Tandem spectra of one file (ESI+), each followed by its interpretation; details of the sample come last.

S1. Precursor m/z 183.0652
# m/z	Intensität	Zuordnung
123.0443	1000	C7H7O2+ loss of C2H4O2
95.0496	464	C6H7O+ loss of C3H4O3
155.0704	451	C8H11O3+ loss of CO
140.0470	183	C7H8O3+•
183.0655	150	C9H11O4+ precursor
123.0805	111
165.0912	46
95.0860	41	C7H11+ loss of C2O4
137.0963	30
105.0451	30
Call: Likely formula C9H10O4 ([M+H]+, ion C9H11O4+). (p = 0.96). RT = 10.8 min.
Chance of each structure for C9H10O4 [M+H]+: Syringaldehyde, COc1cc(C=O)cc(OC)c1O (28%); 5-hydroxy-2,4-dimethoxybenzaldehyde, COc1cc(OC)c(C=O)cc1O (3%); 4-hydroxy-2,5-dimethoxybenzaldehyde, COc1cc(C=O)c(OC)cc1O (3%); none of these (66%)

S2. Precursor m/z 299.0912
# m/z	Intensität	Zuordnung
281.0809	1000	C17H13O4+ loss of H2O
299.0915	800	C17H15O5+ precursor
135.0806	191	C9H11O+ loss of C8H4O4
266.0576	182	C16H10O4+•
69.0343	172	C4H5O+
189.0547	127	C11H9O3+ loss of C6H6O2
107.0859	126
253.0860	116	C16H13O3+ loss of CH2O2
161.0598	72	C10H9O2+ loss of C7H6O3
111.0444	69	C6H7O2+ loss of C11H8O3
129.0549	68	C6H9O3+ loss of C11H6O2
83.0498	64	C5H7O+
239.0704	57	C15H11O3+ loss of C2H4O2
85.0290	45	C4H5O2+
119.0495	40	C8H7O+ loss of C9H8O4
151.0392	32
Call: Ion formula probably C17H15O5+. (p = 0.81). RT = 10.8 min

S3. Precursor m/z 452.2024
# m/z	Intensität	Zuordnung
93.0551	1000	C3H9O3+
75.0447	378	C3H7O2+
224.0377	300
57.0344	239	C3H5O+
132.0446	208	C8H6NO+
106.0656	148	C7H8N+
417.1662	89	C21H25N2O7+ loss of H2O + NH3
269.0923	84
124.0396	83	C6H6NO2+
225.1024	81	C14H13N2O+
343.1291	76	C18H19N2O5+ loss of C3H11NO3
150.0552	72	C8H8NO2+
142.0265	65
325.1187	56	C18H17N2O4+ loss of C3H13NO4
406.3068	49
156.0769	39
84.0814	33
206.0814	31
Call: Likely formula C21H26N2O8 ([M+NH4]+, ion C21H30N3O8+). Likely class: Benzene and substituted derivatives. (p = 0.92). RT = 10.8 min.
Chance of each structure for C21H26N2O8 [M+NH4]+: O=C(Nc1ccc(Cc2ccc(NC(=O)OCC(O)CO)cc2)cc1)OCC(O)CO (in silico) (21%); O=C(Nc1ccc(Cc2ccc(NC(=O)OC(CO)CO)cc2)cc1)OC(CO)CO (6%); none of these (73%)

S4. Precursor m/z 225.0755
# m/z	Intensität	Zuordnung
207.0652	1000	C11H11O4+ loss of H2O
175.0390	744	C10H7O3+ loss of CH6O2
147.0441	174	C9H7O2+ coumaroyl acylium
165.0203	157
119.0494	128	C8H7O+ loss of C3H6O4
192.0418	95
164.0165	91
166.0274	83
119.0858	55
161.0962	49
179.1058	48
91.0547	42	C7H7+ benzyl/tropylium
165.0910	42
179.0356	41
207.1373	36
137.0963	33
207.1126	32
Call: Sinapic acid, C11H12O5, [M+H]+, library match (level 2). SMILES Oc1c(OC)cc(C=CC(=O)O)cc1OC. Compound class: Cinnamic acids and derivatives. RT = 10.8 min

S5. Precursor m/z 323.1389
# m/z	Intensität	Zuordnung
132.0810	1000	C9H10N+ loss of C10H9NO3
220.1122	929	C16H14N+ loss of C3H5NO3
178.0865	352	C10H12NO2+ loss of C9H7NO
305.1289	263	C19H17N2O2+ loss of H2O
277.1339	157	C18H17N2O+ loss of CH2O2
130.0654	55	C9H8N+ loss of C10H11NO3
259.1231	51	C18H15N2+ loss of CH2O2 + H2O
91.0548	44	C7H7+
95.0497	44	C6H7O+
150.0914	30
Call: Likely formula C19H18N2O3 ([M+H]+, ion C19H19N2O3+). (p = 0.91). RT = 10.8 min.
Chance of each structure for C19H18N2O3 [M+H]+: O=C(CNC(Cc1ccccc1)C(=O)O)c1c[nH]c2ccccc12 (in silico) (19%); none of these (81%)

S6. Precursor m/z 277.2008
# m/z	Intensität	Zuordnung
95.0861	1000	C7H11+ loss of C7H18O5
121.1016	803	C9H13+ loss of C5H16O5
187.1486	708	C14H19+ loss of H10O5
81.0706	614	C6H9+ loss of C8H20O5
177.1642	558	C13H21+ loss of CH8O5
109.1017	514	C8H13+ loss of C6H16O5
107.0860	406	C8H11+ loss of C6H18O5
205.1592	382	C14H21O+ loss of H8O4
93.0705	375	C7H9+ loss of C7H20O5
135.1171	330	C10H15+ loss of C4H14O5
163.1484	330	C12H19+ loss of C2H10O5
223.1696	321	C14H23O2+ loss of 3 H2O
67.0551	292	C5H7+
131.0859	247	C10H11+ loss of C4H18O5
145.1015	235	C11H13+ loss of C3H16O5
149.0963	217	C10H13O+ loss of C4H16O4
195.1749	198	C13H23O+ loss of CH6O4
119.0859	178	C9H11+ loss of C5H18O5
Call: Likely formula C14H28O5 ([M+H]+, ion C14H29O5+). (p = 1.00). RT = 10.8 min

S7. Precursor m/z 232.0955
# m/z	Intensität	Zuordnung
186.0915	1000	C12H12NO+ loss of CH2O2
117.0371	259
184.0972	134
131.0494	49	C9H7O+ loss of C4H7NO2
204.1022	37
Call: Ion formula C13H14NO3+; adduct and structure open. Likely class: Carboxylic acids and derivatives. (p = 0.99). RT = 10.8 min.
Chance of each structure for C13H13NO3 [M+H]+: 2-(furan-2-ylamino)-3-phenylpropanoic acid, O=C(O)C(Cc1ccccc1)Nc1ccco1 (8%); O=C(O)C(Cc1ccccc1)N1CC=CC1=O (in silico) (4%); none of these (88%)

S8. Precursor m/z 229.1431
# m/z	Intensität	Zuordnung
133.1013	1000	C10H13+ loss of C2H8O4
147.1170	942	C11H15+ loss of CH6O4
193.1227	897	C12H17O2+ loss of 2 H2O
165.1277	773	C11H17O+ loss of CH2O2 + H2O
109.1016	749	C8H13+ loss of C4H8O4
99.0809	675	C6H11O+ loss of C6H10O3
151.1120	576	C10H15O+ loss of C2H6O3
229.1422	547	C12H21O4+ precursor
135.1170	541	C10H15+ loss of C2H6O4
175.1121	500	C12H15O+ loss of 3 H2O
175.1484	477
211.1327	475	C12H19O3+ loss of H2O
119.0858	401	C9H11+ loss of C3H10O4
193.1591	400
95.0861	396	C7H11+ loss of C5H10O4
107.0860	392	C8H11+ loss of C4H10O4
123.0807	370	C8H11O+ loss of C4H10O3
81.0705	355	C6H9+ loss of C6H12O4
Call: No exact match. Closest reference: 12-hydroxyjasmonic acid, O=C(O)CC1CCC(=O)C1CC=CCCO ([M+H]+ 227.1278), shifted by +2.0157 (+H2). 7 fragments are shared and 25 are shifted. Likely C12H20O4, observed as [M+H]+. The scaffold is a hypothesis. RT = 10.8 min

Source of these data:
Organism or sample type: Mus musculus
MS platform: Q-Exactive
Study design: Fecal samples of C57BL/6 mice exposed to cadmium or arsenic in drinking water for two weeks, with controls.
Run details: time: 2 weeks exposure; material: feces; medium: drinking water; strain: C57BL/6; method: nanoLC Q-Exactive positive DDA
Title: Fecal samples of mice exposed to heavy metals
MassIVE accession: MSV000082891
